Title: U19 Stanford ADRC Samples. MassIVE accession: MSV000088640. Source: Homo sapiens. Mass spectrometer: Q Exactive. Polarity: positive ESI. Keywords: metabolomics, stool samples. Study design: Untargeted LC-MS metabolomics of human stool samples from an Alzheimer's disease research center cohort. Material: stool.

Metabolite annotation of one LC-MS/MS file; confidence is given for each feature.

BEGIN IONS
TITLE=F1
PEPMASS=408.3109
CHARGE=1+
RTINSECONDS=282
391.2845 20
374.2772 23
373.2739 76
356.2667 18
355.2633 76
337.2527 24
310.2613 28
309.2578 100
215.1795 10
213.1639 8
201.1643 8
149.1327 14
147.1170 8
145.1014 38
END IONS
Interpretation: Level 3: C24H38O4 | [M+NH4]+ | 12-Ketolithocholic acid or isomer | CC(CCC(=O)O)C1CCC2C3CCC4CC(O)CCC4(C)C3CC(=O)C12C. Belongs to Lipids and lipid-like molecules / Steroids and steroid derivatives.
Annotated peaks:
- m/z 145.1014 C11H13+
- m/z 147.1170 C11H15+
- m/z 149.1327 C11H17+
- m/z 201.1643 C15H21+
- m/z 213.1639 C16H21+
- m/z 215.1795 C16H23+
- m/z 309.2578 C23H33+
- m/z 337.2527 C24H33O+
- m/z 355.2633 C24H35O2+
- m/z 373.2739 C24H37O3+
- m/z 391.2845 C24H39O4+

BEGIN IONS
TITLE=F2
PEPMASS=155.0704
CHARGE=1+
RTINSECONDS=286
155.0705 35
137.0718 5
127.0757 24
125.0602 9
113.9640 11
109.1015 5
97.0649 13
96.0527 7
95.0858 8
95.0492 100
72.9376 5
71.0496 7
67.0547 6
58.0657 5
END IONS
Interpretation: The ion is C8H11O3+.
Annotated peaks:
- m/z 67.0547 C5H7+
- m/z 71.0496 C4H7O+
- m/z 95.0492 C6H7O+
- m/z 97.0649 C6H9O+
- m/z 125.0602 C7H9O2+
- m/z 127.0757 C7H11O2+
- m/z 155.0705 C8H11O3+ (precursor)

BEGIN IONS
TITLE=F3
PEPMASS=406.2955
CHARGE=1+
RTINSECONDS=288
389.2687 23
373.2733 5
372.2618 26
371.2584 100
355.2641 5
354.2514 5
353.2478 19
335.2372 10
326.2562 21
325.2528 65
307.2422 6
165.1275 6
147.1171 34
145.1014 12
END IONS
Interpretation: The ion is C24H40NO4+. Class: Steroids and steroid derivatives.
Annotated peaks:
- m/z 145.1014 C11H13+
- m/z 147.1171 C11H15+
- m/z 165.1275 C11H17O+
- m/z 307.2422 C23H31+
- m/z 325.2528 C23H33O+
- m/z 335.2372 C24H31O+
- m/z 353.2478 C24H33O2+
- m/z 371.2584 C24H35O3+
- m/z 389.2687 C24H37O4+

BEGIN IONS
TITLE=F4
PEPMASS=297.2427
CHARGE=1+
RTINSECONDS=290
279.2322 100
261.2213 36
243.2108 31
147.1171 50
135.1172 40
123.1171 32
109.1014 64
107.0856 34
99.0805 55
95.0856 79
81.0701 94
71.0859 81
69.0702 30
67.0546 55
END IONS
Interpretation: The ion is C18H33O3+.
Annotated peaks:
- m/z 67.0546 C5H7+
- m/z 69.0702 C5H9+
- m/z 71.0859 C5H11+
- m/z 81.0701 C6H9+
- m/z 95.0856 C7H11+
- m/z 99.0805 C6H11O+
- m/z 107.0856 C8H11+
- m/z 109.1014 C8H13+
- m/z 123.1171 C9H15+
- m/z 135.1172 C10H15+
- m/z 147.1171 C11H15+
- m/z 243.2108 C18H27+
- m/z 261.2213 C18H29O+
- m/z 279.2322 C18H31O2+

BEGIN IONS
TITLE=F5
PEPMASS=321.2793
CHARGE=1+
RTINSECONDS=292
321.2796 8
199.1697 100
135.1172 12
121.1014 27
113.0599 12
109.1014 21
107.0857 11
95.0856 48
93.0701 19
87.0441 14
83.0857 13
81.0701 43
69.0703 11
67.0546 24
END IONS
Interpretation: The ion is C21H37O2+.
Annotated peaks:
- m/z 67.0546 C5H7+
- m/z 69.0703 C5H9+
- m/z 81.0701 C6H9+
- m/z 83.0857 C6H11+
- m/z 87.0441 C4H7O2+
- m/z 93.0701 C7H9+
- m/z 95.0856 C7H11+
- m/z 107.0857 C8H11+
- m/z 109.1014 C8H13+
- m/z 113.0599 C6H9O2+
- m/z 121.1014 C9H13+
- m/z 135.1172 C10H15+
- m/z 199.1697 C12H23O2+
- m/z 321.2796 C21H37O2+ (precursor)

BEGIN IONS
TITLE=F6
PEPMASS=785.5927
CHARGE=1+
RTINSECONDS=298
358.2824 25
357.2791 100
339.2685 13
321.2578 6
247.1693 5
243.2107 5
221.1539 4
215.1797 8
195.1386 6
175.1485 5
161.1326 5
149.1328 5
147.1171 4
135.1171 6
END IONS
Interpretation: The ion is C48H81O8+. Class: Steroids and steroid derivatives.
Chance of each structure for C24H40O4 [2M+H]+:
- Deoxycholic acid, CC(CCC(=O)O)C1CCC2C3CCC4CC(O)CCC4(C)C3CC(O)C12C: 0.30
- ChenoDeoxyCholic acid, CC(CCC(=O)O)C1CCC2C3C(O)CC4CC(O)CCC4(C)C3CCC12C: 0.13
- Hyodeoxycholic acid, CC(CCC(=O)O)C1CCC2C3CC(O)C4CC(O)CCC4(C)C3CCC12C: 0.05
- CC(CCC(=O)O)C1CCC2C3CCC4CC(O)CCC4(C)C3C(O)CC12C: 0.04
- 1beta,3alpha-Dihydroxy-5beta-cholan-24-oic Acid, CC(CCC(=O)O)C1CCC2C3CCC4CC(O)CC(O)C4(C)C3CCC12C: 0.03
- none of these: 0.45
Annotated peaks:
- m/z 135.1171 C10H15+
- m/z 147.1171 C11H15+
- m/z 149.1328 C11H17+
- m/z 161.1326 C12H17+
- m/z 175.1485 C13H19+
- m/z 195.1386 C12H19O2+
- m/z 215.1797 C16H23+
- m/z 221.1539 C14H21O2+
- m/z 243.2107 C18H27+
- m/z 247.1693 C16H23O2+
- m/z 321.2578 C24H33+
- m/z 339.2685 C24H35O+
- m/z 357.2791 C24H37O2+

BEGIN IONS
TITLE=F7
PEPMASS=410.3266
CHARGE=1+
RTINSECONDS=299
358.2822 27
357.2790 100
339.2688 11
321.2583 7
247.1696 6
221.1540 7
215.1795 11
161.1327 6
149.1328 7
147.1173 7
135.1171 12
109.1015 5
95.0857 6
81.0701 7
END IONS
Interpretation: C24H40O4, seen as [M+NH4]+. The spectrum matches Deoxycholic acid, CC(CCC(=O)O)C1CCC2C3CCC4CC(O)CCC4(C)C3CC(O)C12C (MSI level 2). Ambiguous: ChenoDeoxyCholic acid (CC(CCC(=O)O)C1CCC2C3C(O)CC4CC(O)CCC4(C)C3CCC12C) fits too. Class: Lipids and lipid-like molecules / Steroids and steroid derivatives.
Annotated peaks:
- m/z 81.0701 C6H9+
- m/z 95.0857 C7H11+
- m/z 109.1015 C8H13+
- m/z 135.1171 C10H15+
- m/z 147.1173 C11H15+
- m/z 149.1328 C11H17+
- m/z 161.1327 C12H17+
- m/z 215.1795 C16H23+
- m/z 221.1540 C14H21O2+
- m/z 321.2583 C24H33+
- m/z 339.2688 C24H35O+
- m/z 357.2790 C24H37O2+

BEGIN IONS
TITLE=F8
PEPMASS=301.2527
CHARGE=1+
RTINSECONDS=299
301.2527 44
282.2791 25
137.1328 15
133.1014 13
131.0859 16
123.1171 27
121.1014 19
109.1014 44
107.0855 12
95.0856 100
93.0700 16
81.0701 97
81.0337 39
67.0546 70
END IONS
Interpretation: The ion is C21H33O+.
Annotated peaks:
- m/z 67.0546 C5H7+
- m/z 81.0337 C5H5O+
- m/z 81.0701 C6H9+
- m/z 93.0700 C7H9+
- m/z 95.0856 C7H11+
- m/z 107.0855 C8H11+
- m/z 109.1014 C8H13+
- m/z 121.1014 C9H13+
- m/z 123.1171 C9H15+
- m/z 131.0859 C10H11+
- m/z 133.1014 C10H13+
- m/z 137.1328 C10H17+
- m/z 301.2527 C21H33O+ (precursor)

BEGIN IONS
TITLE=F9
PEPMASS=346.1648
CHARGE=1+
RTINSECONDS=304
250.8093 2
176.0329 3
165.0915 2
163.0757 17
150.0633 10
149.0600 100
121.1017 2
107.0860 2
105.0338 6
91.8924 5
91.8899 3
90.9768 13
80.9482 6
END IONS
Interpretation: C19H24NO5+; most likely C19H20O5 as [M+NH4]+. No structure assigned.
Chance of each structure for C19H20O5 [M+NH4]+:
- 3-(2-benzoyloxyethoxy)propyl benzoate, O=C(OCCCOCCOC(=O)c1ccccc1)c1ccccc1: 0.29
- 2-(2-benzoyloxypropoxy)ethyl benzoate, CC(COCCOC(=O)c1ccccc1)OC(=O)c1ccccc1: 0.20
- 2-(1-benzoyloxypropan-2-yloxy)ethyl benzoate, CC(COC(=O)c1ccccc1)OCCOC(=O)c1ccccc1: 0.06
- none of these: 0.45
Annotated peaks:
- m/z 105.0338 C7H5O+
- m/z 149.0600 C9H9O2+
- m/z 163.0757 C10H11O2+

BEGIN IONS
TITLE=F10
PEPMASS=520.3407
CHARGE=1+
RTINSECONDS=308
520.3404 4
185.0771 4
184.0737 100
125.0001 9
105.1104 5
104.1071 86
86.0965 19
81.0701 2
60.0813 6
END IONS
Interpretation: LPC 18:2, C26H50NO7P, [M+H]+; lysophosphatidylcholine by its class-specific fragments.
Annotated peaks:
- m/z 60.0813 C3H10N+
- m/z 86.0965 C5H12N+
- m/z 104.1071 C5H14NO+
- m/z 125.0001 C2H6O4P+
- m/z 184.0737 C5H15NO4P+
- m/z 520.3404 C26H51NO7P+ (precursor)

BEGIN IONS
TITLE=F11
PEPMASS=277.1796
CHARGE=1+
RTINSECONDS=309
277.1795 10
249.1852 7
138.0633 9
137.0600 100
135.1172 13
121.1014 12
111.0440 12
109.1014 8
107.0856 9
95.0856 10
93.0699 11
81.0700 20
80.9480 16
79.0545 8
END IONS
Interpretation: The ion is C17H25O3+.
Chance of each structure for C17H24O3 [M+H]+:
- shogaol, CCCCCC=CC(=O)CCc1ccc(O)c(OC)c1: 0.11
- none of these: 0.89
Annotated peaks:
- m/z 79.0545 C6H7+
- m/z 81.0700 C6H9+
- m/z 93.0699 C7H9+
- m/z 95.0856 C7H11+
- m/z 107.0856 C8H11+
- m/z 109.1014 C8H13+
- m/z 111.0440 C6H7O2+
- m/z 121.1014 C9H13+
- m/z 135.1172 C10H15+
- m/z 137.0600 C8H9O2+
- m/z 249.1852 C16H25O2+
- m/z 277.1795 C17H25O3+ (precursor)

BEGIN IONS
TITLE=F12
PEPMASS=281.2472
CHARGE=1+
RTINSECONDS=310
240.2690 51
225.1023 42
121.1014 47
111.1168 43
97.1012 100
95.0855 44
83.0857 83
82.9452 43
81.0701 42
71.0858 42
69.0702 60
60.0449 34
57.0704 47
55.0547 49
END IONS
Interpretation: The ion is C18H33O2+.
Annotated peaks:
- m/z 55.0547 C4H7+
- m/z 57.0704 C4H9+
- m/z 69.0702 C5H9+
- m/z 71.0858 C5H11+
- m/z 81.0701 C6H9+
- m/z 83.0857 C6H11+
- m/z 95.0855 C7H11+
- m/z 97.1012 C7H13+
- m/z 111.1168 C8H15+
- m/z 121.1014 C9H13+

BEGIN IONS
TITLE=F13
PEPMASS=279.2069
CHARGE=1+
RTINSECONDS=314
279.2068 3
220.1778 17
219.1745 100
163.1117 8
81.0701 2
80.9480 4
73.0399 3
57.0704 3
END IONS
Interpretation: C16H27N2O2+; most likely C16H26N2O2 as [M+H]+. No structure assigned. Class: Benzene and substituted derivatives.
Chance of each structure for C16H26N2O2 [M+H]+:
- (3,5-ditert-butyl-4-hydroxyphenyl)methylurea, CC(C)(C)c1cc(CNC(N)=O)cc(C(C)(C)C)c1O: 0.30
- CN(Cc1cc(C(C)(C)C)c(O)c(C(C)(C)C)c1)N=O (in silico): 0.09
- none of these: 0.61
Annotated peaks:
- m/z 163.1117 C11H15O+
- m/z 219.1745 C15H23O+
- m/z 279.2068 C16H27N2O2+ (precursor)

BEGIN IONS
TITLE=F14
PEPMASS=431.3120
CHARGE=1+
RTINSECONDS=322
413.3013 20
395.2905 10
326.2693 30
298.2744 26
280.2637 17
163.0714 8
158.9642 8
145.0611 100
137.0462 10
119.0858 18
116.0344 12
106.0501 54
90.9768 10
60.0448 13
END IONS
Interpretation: C22H43N2O6+; most likely C22H42N2O6 as [M+H]+. No structure assigned. Class: Carboxylic acids and derivatives.
Chance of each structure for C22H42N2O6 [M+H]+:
- N-3-hydroxy-13-methyl-hexadecanoyl glycyl-serine, CC(C)CCCCCCCCCCCC(O)CC(=O)NCC(=O)NC(CO)C(=O)O: 0.30
- CCCCCCCCCCCCCCC(O)CC(=O)NCC(=O)NC(CO)C(=O)O (in silico): 0.03
- CCCC(C)CCCCCCCCCC(O)CC(=O)NCC(=O)NC(CO)C(=O)O: 0.03
- none of these: 0.64
Annotated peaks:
- m/z 60.0448 C2H6NO+
- m/z 106.0501 C3H8NO3+
- m/z 116.0344 C4H6NO3+
- m/z 119.0858 C9H11+
- m/z 145.0611 C5H9N2O3+
- m/z 163.0714 C5H11N2O4+
- m/z 280.2637 C18H34NO+
- m/z 298.2744 C18H36NO2+
- m/z 326.2693 C19H36NO3+
- m/z 395.2905 C22H39N2O4+
- m/z 413.3013 C22H41N2O5+

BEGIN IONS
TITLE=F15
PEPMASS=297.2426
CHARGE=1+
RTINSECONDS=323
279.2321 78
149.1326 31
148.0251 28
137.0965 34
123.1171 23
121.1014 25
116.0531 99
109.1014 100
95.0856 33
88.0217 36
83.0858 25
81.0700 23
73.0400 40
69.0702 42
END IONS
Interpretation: The ion is C18H33O3+.
Annotated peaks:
- m/z 69.0702 C5H9+
- m/z 81.0700 C6H9+
- m/z 83.0858 C6H11+
- m/z 95.0856 C7H11+
- m/z 109.1014 C8H13+
- m/z 121.1014 C9H13+
- m/z 123.1171 C9H15+
- m/z 137.0965 C9H13O+
- m/z 149.1326 C11H17+
- m/z 279.2321 C18H31O2+

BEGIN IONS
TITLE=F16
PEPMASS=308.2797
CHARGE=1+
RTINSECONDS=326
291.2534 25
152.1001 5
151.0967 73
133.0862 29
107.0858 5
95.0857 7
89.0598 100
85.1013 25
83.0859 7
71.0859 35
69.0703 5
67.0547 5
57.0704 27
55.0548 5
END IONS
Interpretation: C16H38NO4+; most likely C16H34O4 as [M+NH4]+. No structure assigned. Class: Organooxygen compounds.
Chance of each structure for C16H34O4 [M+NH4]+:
- 2-[2-(2-decoxyethoxy)ethoxy]ethanol, CCCCCCCCCCOCCOCCOCCO: 0.49
- 2-[2-[2-(8-methylnonoxy)ethoxy]ethoxy]ethanol, CC(C)CCCCCCCOCCOCCOCCO: 0.14
- 2-[2-[2-(3-methylnonoxy)ethoxy]ethoxy]ethanol, CCCCCCC(C)CCOCCOCCOCCO: 0.06
- 2-[2-[2-(7-methylnonoxy)ethoxy]ethoxy]ethanol, CCC(C)CCCCCCOCCOCCOCCO: 0.04
- none of these: 0.27
Annotated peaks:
- m/z 55.0548 C4H7+
- m/z 57.0704 C4H9+
- m/z 67.0547 C5H7+
- m/z 69.0703 C5H9+
- m/z 71.0859 C5H11+
- m/z 83.0859 C6H11+
- m/z 85.1013 C6H13+
- m/z 95.0857 C7H11+
- m/z 107.0858 C8H11+
- m/z 151.0967 C6H15O4+
- m/z 291.2534 C16H35O4+

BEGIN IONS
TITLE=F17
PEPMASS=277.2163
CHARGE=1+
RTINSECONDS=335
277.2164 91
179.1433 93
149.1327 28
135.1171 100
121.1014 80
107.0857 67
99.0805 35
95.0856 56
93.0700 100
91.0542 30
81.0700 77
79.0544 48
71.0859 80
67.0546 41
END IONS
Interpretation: The ion is C18H29O2+.
Annotated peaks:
- m/z 67.0546 C5H7+
- m/z 71.0859 C5H11+
- m/z 79.0544 C6H7+
- m/z 81.0700 C6H9+
- m/z 91.0542 C7H7+
- m/z 93.0700 C7H9+
- m/z 95.0856 C7H11+
- m/z 99.0805 C6H11O+
- m/z 107.0857 C8H11+
- m/z 121.1014 C9H13+
- m/z 135.1171 C10H15+
- m/z 149.1327 C11H17+
- m/z 179.1433 C12H19O+
- m/z 277.2164 C18H29O2+ (precursor)

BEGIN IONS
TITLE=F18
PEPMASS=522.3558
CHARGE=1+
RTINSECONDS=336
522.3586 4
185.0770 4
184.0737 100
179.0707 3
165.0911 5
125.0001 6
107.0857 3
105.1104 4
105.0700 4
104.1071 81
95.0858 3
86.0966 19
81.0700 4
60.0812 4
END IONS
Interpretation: lysophosphatidylcholine; LPC 18:1; C26H52NO7P; [M+H]+. The chain is known only by its carbons and double bonds.
Annotated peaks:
- m/z 81.0700 C6H9+
- m/z 86.0966 C5H12N+
- m/z 104.1071 C5H14NO+
- m/z 125.0001 C2H6O4P+
- m/z 165.0911 C10H13O2+
- m/z 184.0737 C5H15NO4P+
- m/z 522.3586 C26H53NO7P+ (precursor)

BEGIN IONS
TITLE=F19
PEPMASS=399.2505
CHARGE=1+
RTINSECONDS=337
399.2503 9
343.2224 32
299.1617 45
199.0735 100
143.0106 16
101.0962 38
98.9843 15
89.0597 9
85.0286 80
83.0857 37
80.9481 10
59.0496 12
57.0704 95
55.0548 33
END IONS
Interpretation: [M+H]+ of C18H39O7P: Tri(butoxyethyl)phosphate, CCCCOCCOP(=O)(OCCOCCCC)OCCOCCCC. Class: Organic phosphoric acids and derivatives.
Chance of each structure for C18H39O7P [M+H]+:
- Tri(butoxyethyl)phosphate, CCCCOCCOP(=O)(OCCOCCCC)OCCOCCCC: 0.91
- none of these: 0.09
Annotated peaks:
- m/z 55.0548 C4H7+
- m/z 57.0704 C4H9+
- m/z 59.0496 C3H7O+
- m/z 83.0857 C6H11+
- m/z 85.0286 C4H5O2+
- m/z 89.0597 C4H9O2+
- m/z 98.9843 H4O4P+
- m/z 101.0962 C6H13O+
- m/z 143.0106 C2H8O5P+
- m/z 199.0735 C6H16O5P+
- m/z 299.1617 C12H28O6P+
- m/z 399.2503 C18H40O7P+ (precursor)

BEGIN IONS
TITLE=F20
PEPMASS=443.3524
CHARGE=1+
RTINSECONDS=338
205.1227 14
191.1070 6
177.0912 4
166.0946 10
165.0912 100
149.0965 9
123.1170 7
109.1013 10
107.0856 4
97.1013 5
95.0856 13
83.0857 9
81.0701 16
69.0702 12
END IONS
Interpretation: The ion is C29H47O3+. Class: Prenol lipids.
Annotated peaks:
- m/z 69.0702 C5H9+
- m/z 81.0701 C6H9+
- m/z 83.0857 C6H11+
- m/z 95.0856 C7H11+
- m/z 97.1013 C7H13+
- m/z 109.1013 C8H13+
- m/z 123.1170 C9H15+
- m/z 149.0965 C10H13O+
- m/z 165.0912 C10H13O2+
- m/z 177.0912 C11H13O2+
- m/z 191.1070 C12H15O2+
- m/z 205.1227 C13H17O2+

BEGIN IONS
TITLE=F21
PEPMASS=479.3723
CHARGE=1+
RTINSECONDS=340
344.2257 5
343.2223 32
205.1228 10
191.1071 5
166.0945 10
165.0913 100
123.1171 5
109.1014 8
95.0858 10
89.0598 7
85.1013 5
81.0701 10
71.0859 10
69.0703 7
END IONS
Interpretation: C29H51O5+; most likely C29H50O5 as [M+H]+. No structure assigned. Class: Prenol lipids.
Chance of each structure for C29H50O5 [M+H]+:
- Cc1c(C)c2c(c(C)c1O)CCC(C)(CCCC(C)CCCC(C)(O)CCC(O)C(C)(C)O)O2: 0.28
- Cc1c(C)c2c(c(C)c1O)CCC(C)(CCCC(CO)CCCC(CO)CCCC(C)CO)O2: 0.08
- CCC(O)C(O)CCC(C)(O)CCCC(C)CCCC1(C)CCc2c(C)c(O)c(C)c(C)c2O1: 0.07
- none of these: 0.57
Annotated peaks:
- m/z 69.0703 C5H9+
- m/z 71.0859 C5H11+
- m/z 81.0701 C6H9+
- m/z 85.1013 C6H13+
- m/z 95.0858 C7H11+
- m/z 109.1014 C8H13+
- m/z 123.1171 C9H15+
- m/z 165.0913 C10H13O2+
- m/z 191.1071 C12H15O2+
- m/z 205.1228 C13H17O2+

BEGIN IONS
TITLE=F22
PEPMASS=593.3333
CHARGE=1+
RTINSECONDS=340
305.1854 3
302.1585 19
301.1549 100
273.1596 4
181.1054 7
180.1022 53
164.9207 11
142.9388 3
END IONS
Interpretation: The ion is C33H45N4O6+. Class: Tetrapyrroles and derivatives.
Annotated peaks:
- m/z 180.1022 C10H14NO2+
- m/z 273.1596 C16H21N2O2+
- m/z 301.1549 C17H21N2O3+

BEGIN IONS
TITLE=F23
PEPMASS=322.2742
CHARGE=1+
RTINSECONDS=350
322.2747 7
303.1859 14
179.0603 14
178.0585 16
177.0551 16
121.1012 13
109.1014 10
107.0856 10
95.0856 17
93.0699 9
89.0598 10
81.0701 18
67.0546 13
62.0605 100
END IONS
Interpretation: Fragments are those of a N-acylethanolamine. Mass fits NAE 18:3, C20H35NO2, as [M+H]+.
Annotated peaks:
- m/z 62.0605 C2H8NO+
- m/z 67.0546 C5H7+
- m/z 81.0701 C6H9+
- m/z 93.0699 C7H9+
- m/z 95.0856 C7H11+
- m/z 107.0856 C8H11+
- m/z 109.1014 C8H13+
- m/z 121.1012 C9H13+
- m/z 322.2747 C20H36NO2+ (precursor)

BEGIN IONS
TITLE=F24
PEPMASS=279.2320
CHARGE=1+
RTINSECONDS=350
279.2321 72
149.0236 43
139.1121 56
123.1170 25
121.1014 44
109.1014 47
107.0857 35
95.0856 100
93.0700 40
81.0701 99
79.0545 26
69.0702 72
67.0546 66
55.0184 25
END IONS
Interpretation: The ion is C18H31O2+. Class: Fatty Acyls.
Annotated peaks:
- m/z 55.0184 C3H3O+
- m/z 67.0546 C5H7+
- m/z 69.0702 C5H9+
- m/z 79.0545 C6H7+
- m/z 81.0701 C6H9+
- m/z 93.0700 C7H9+
- m/z 95.0856 C7H11+
- m/z 107.0857 C8H11+
- m/z 109.1014 C8H13+
- m/z 121.1014 C9H13+
- m/z 123.1170 C9H15+
- m/z 139.1121 C9H15O+
- m/z 279.2321 C18H31O2+ (precursor)

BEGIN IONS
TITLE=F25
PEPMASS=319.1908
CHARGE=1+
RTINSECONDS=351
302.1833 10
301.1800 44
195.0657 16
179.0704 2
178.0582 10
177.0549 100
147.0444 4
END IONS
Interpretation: C19H27O4+; most likely C19H26O4 as [M+H]+. No structure assigned.
Chance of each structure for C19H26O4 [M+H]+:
- CCc1cc(O)c(CC=C(C)CCC=C(C)C)c(O)c1C(=O)O: 0.19
- COc1cc(CO)c(C=O)c(O)c1CC=C(C)CCC=C(C)C: 0.13
- COc1cc(C)c(C(=O)O)c(O)c1CC=C(C)CCC=C(C)C (in silico): 0.08
- none of these: 0.60
Annotated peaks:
- m/z 147.0444 C9H7O2+
- m/z 177.0549 C10H9O3+
- m/z 195.0657 C10H11O4+
- m/z 301.1800 C19H25O3+

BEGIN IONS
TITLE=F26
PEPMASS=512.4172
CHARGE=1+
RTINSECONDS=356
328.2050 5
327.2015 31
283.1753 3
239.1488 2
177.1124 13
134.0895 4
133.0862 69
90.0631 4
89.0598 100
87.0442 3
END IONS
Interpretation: C26H58NO8+; most likely C26H54O8 as [M+NH4]+. No structure assigned. Class: Organooxygen compounds.
Chance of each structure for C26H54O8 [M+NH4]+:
- Dodecylheptaglycol, CCCCCCCCCCCCOCCOCCOCCOCCOCCOCCOCCO: 0.30
- CCCCCCCCCCC(C)OCCOCCOCCOCCOCCOCCOCCO (in silico): 0.05
- none of these: 0.65
Annotated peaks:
- m/z 89.0598 C4H9O2+
- m/z 133.0862 C6H13O3+
- m/z 177.1124 C8H17O4+
- m/z 327.2015 C14H31O8+

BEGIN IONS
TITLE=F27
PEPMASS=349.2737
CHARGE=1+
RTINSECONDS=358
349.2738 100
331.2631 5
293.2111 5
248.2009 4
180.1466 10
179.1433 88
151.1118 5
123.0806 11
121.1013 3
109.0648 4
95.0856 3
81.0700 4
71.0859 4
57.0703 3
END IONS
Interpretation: The ion is C22H37O3+.
Annotated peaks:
- m/z 71.0859 C5H11+
- m/z 81.0700 C6H9+
- m/z 109.0648 C7H9O+
- m/z 123.0806 C8H11O+
- m/z 151.1118 C10H15O+
- m/z 179.1433 C12H19O+
- m/z 293.2111 C18H29O3+
- m/z 331.2631 C22H35O2+
- m/z 349.2738 C22H37O3+ (precursor)

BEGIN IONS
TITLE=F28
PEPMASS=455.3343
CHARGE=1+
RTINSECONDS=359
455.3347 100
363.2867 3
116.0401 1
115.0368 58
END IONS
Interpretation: C24H48NaO6+; most likely C24H48O6 as [M+Na]+. No structure assigned.
Annotated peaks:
- m/z 115.0368 C3H8NaO3+
- m/z 363.2867 C21H40NaO3+
- m/z 455.3347 C24H48NaO6+ (precursor)

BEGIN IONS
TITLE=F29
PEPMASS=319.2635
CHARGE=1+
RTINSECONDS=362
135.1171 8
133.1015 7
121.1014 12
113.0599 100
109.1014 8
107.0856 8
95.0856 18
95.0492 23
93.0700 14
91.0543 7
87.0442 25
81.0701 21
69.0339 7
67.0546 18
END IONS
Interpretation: The ion is C21H35O2+.
Annotated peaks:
- m/z 67.0546 C5H7+
- m/z 69.0339 C4H5O+
- m/z 81.0701 C6H9+
- m/z 87.0442 C4H7O2+
- m/z 91.0543 C7H7+
- m/z 93.0700 C7H9+
- m/z 95.0492 C6H7O+
- m/z 95.0856 C7H11+
- m/z 107.0856 C8H11+
- m/z 109.1014 C8H13+
- m/z 113.0599 C6H9O2+
- m/z 121.1014 C9H13+
- m/z 133.1015 C10H13+
- m/z 135.1171 C10H15+

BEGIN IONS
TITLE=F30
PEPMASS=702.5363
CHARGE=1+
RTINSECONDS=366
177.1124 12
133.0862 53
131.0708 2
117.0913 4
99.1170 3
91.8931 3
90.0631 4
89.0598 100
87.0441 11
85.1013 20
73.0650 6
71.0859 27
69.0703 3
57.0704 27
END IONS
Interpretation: C35H76NO12+; most likely C35H72O12 as [M+NH4]+. No structure assigned. Class: Organooxygen compounds.
Chance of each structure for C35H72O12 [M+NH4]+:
- CCCCCCCCCCCCCOCCOCCOCCOCCOCCOCCOCCOCCOCCOCCOCCO: 0.30
- CC(C)CCCCCCCCCCOCCOCCOCCOCCOCCOCCOCCOCCOCCOCCOCCO: 0.08
- none of these: 0.62
Annotated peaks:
- m/z 57.0704 C4H9+
- m/z 71.0859 C5H11+
- m/z 73.0650 C4H9O+
- m/z 85.1013 C6H13+
- m/z 87.0441 C4H7O2+
- m/z 89.0598 C4H9O2+
- m/z 133.0862 C6H13O3+
- m/z 177.1124 C8H17O4+

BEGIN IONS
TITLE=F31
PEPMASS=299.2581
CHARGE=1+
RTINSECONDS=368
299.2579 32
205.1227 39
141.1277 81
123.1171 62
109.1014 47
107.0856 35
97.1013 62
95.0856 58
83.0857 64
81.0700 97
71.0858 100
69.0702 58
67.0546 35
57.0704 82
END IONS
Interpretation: The ion is C18H35O3+. Class: Fatty Acyls.
Annotated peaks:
- m/z 57.0704 C4H9+
- m/z 67.0546 C5H7+
- m/z 69.0702 C5H9+
- m/z 71.0858 C5H11+
- m/z 81.0700 C6H9+
- m/z 83.0857 C6H11+
- m/z 95.0856 C7H11+
- m/z 97.1013 C7H13+
- m/z 107.0856 C8H11+
- m/z 109.1014 C8H13+
- m/z 123.1171 C9H15+
- m/z 141.1277 C9H17O+
- m/z 299.2579 C18H35O3+ (precursor)

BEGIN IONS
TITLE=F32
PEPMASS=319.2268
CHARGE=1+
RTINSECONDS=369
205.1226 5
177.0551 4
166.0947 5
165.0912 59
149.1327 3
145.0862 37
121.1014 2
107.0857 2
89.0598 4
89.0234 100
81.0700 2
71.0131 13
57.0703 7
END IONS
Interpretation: The ion is C20H31O3+. May be an in-source fragment.
Annotated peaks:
- m/z 57.0703 C4H9+
- m/z 71.0131 C3H3O2+
- m/z 89.0234 C3H5O3+
- m/z 145.0862 C7H13O3+
- m/z 165.0912 C10H13O2+
- m/z 205.1226 C13H17O2+

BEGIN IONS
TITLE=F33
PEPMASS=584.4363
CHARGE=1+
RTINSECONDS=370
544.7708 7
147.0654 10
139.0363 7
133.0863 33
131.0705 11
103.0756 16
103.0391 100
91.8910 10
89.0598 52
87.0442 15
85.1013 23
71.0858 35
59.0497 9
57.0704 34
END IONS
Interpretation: C29H62NO10+; most likely C29H58O10 as [M+NH4]+. No structure assigned. Class: Carboxylic acids and derivatives.
Chance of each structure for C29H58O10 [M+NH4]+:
- CCCCCCCCCCCCCOCCOCCOCCOCCOCCOCCOCCOCC(=O)O: 0.50
- none of these: 0.50
Annotated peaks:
- m/z 57.0704 C4H9+
- m/z 59.0497 C3H7O+
- m/z 71.0858 C5H11+
- m/z 85.1013 C6H13+
- m/z 87.0442 C4H7O2+
- m/z 89.0598 C4H9O2+
- m/z 103.0391 C4H7O3+
- m/z 103.0756 C5H11O2+
- m/z 131.0705 C6H11O3+
- m/z 133.0863 C6H13O3+
- m/z 147.0654 C6H11O4+
